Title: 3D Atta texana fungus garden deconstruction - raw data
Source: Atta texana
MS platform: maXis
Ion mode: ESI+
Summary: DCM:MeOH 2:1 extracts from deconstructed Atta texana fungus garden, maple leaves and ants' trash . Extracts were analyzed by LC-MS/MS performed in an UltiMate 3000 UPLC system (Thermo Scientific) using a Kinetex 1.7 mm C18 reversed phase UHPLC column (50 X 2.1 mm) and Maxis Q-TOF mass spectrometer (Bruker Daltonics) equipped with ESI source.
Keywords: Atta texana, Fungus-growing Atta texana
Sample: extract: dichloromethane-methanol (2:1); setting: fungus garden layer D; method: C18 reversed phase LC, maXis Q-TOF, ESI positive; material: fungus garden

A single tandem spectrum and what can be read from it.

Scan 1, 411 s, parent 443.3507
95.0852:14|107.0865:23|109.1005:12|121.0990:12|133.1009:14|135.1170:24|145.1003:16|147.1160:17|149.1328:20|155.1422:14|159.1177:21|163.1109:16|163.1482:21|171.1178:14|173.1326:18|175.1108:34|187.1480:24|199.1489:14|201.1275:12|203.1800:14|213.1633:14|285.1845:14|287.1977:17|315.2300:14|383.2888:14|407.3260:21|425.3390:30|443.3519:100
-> Tentative composition C29H47O3+. Confidence 0.77.
Peak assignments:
- m/z 95.0852 C7H11+
- m/z 109.1005 C8H13+
- m/z 135.1170 C10H15+
- m/z 145.1003 C11H13+
- m/z 147.1160 C11H15+
- m/z 149.1328 C11H17+
- m/z 155.1422 C10H19O+
- m/z 163.1109 C11H15O+
- m/z 163.1482 C12H19+
- m/z 173.1326 C13H17+
- m/z 175.1108 C12H15O+
- m/z 187.1480 C14H19+
- m/z 199.1489 C15H19+
- m/z 201.1275 C14H17O+
- m/z 203.1800 C15H23+
- m/z 213.1633 C16H21+
- m/z 285.1845 C19H25O2+
- m/z 315.2300 C21H31O2+
- m/z 425.3390 C29H45O2+ loss of H2O
- m/z 443.3519 C29H47O3+ precursor
